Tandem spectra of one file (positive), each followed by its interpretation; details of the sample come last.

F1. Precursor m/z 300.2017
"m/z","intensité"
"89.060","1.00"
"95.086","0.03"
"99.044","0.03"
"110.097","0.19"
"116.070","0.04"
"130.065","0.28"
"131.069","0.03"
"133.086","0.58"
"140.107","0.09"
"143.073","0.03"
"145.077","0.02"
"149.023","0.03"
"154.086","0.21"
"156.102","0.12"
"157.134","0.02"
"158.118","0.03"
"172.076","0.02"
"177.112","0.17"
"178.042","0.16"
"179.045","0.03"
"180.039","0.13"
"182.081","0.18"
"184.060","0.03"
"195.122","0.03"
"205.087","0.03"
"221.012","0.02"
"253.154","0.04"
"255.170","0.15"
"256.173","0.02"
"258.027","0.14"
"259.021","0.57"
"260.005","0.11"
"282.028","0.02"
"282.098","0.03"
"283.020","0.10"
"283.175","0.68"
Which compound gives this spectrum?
Composition C12H30NO7+; not identified further. Eluted at 1.5 min.
Peak assignments: 89.060 C4H9O2+ | 133.086 C6H13O3+ loss of C6H17NO4 | 154.086 C8H12NO2+ loss of C4H18O5 | 156.102 C8H14NO2+ loss of C4H16O5 | 283.175 C12H27O7+ loss of NH3

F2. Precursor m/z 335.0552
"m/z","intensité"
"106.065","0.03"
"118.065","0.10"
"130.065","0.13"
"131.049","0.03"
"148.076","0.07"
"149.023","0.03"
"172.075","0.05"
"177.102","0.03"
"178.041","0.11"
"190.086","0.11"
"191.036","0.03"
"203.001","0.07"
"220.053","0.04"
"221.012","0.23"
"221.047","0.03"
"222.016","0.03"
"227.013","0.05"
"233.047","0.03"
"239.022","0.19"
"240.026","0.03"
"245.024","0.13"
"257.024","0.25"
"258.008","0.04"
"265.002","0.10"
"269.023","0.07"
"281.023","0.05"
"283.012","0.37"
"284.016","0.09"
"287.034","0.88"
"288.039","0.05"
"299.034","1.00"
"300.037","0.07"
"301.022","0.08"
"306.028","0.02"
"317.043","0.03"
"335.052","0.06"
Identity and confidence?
Likely formula C13H16Cl2N2O4 ([M+H]+, ion C13H17Cl2N2O4+). Eluted at 1.6 min.
Peak assignments: 118.065 C8H8N+ | 130.065 C9H8N+ | 148.076 C9H10NO+ loss of C4H7Cl2NO3 | 172.075 C11H10NO+ loss of C2H7Cl2NO3 | 178.041 C10H9ClN+ loss of C3H8ClNO4 | 190.086 C11H12NO2+ loss of C2H5Cl2NO2 | 227.013 C10H9Cl2N2+ loss of C3H8O4 | 245.024 C10H11Cl2N2O+ loss of C3H6O3 | 257.024 C11H11Cl2N2O+ loss of C2H6O3 | 265.002 C10H11Cl2O4+ loss of C3H6N2 | 269.023 C12H11Cl2N2O+ loss of CH6O3 | 281.023 C13H11Cl2N2O+ loss of 3 H2O | 287.034 C12H13Cl2N2O2+ loss of CH4O2 | 299.034 C13H13Cl2N2O2+ loss of 2 H2O | 335.052 C13H17Cl2N2O4+ (precursor)
Candidates for C13H16Cl2N2O4 [M+H]+, with the chance of each: CC(=O)Nc1ccc(C(O)C(CO)NC(=O)C(Cl)Cl)cc1, p=0.44 | something else, p=0.56

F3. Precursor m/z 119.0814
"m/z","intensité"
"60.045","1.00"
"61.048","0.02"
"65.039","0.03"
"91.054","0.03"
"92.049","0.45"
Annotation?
Composition C4H11N2O2+; not identified further. Eluted at 1.9 min.
Peak assignments: 60.045 C2H6NO+ loss of C2H5NO

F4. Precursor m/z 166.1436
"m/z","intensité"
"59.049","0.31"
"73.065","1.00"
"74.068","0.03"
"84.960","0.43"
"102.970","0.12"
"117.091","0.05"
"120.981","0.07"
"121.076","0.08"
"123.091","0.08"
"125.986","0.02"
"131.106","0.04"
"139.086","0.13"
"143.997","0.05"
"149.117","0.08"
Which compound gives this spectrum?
Likely formula C7H16O3 ([M+NH4]+, ion C7H20NO3+). Class: Organooxygen compounds. Eluted at 1.6 min.
Peak assignments: 59.049 C3H7O+ loss of C4H13NO2 | 73.065 C4H9O+ loss of C3H11NO2 | 117.091 C6H13O2+ loss of CH7NO | 131.106 C7H15O2+ loss of H2O + NH3 | 149.117 C7H17O3+ loss of NH3
Candidates for C7H16O3 [M+NH4]+, with the chance of each: 1-(1-methoxypropan-2-yloxy)propan-2-ol, COCC(C)OCC(C)O, p=0.12 | something else, p=0.88

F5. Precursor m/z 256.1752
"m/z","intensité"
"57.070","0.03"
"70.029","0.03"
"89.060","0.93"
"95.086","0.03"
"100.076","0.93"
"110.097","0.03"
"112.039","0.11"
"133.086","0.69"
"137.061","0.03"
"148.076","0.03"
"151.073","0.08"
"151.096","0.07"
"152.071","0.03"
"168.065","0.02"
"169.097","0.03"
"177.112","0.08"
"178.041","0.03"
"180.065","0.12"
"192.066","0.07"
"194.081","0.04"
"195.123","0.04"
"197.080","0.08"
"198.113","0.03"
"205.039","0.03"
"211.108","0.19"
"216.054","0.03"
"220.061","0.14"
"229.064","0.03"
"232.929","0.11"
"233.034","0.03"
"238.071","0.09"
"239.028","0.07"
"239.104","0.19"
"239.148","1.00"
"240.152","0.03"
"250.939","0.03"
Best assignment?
Composition C10H26NO6+; not identified further. Eluted at 0.8 min.
Peak assignments: 89.060 C4H9O2+ loss of C6H17NO4 | 133.086 C6H13O3+ loss of C4H13NO3 | 151.096 C6H15O4+ loss of C4H11NO2 | 177.112 C8H17O4+ loss of C2H9NO2 | 239.148 C10H23O6+ loss of NH3

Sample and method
Organism: Alternaria
MS platform: Q Exactive
Sample: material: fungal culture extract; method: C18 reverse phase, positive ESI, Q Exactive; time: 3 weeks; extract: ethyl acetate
Title: Chemical and Genetic Fungal Diversity
MassIVE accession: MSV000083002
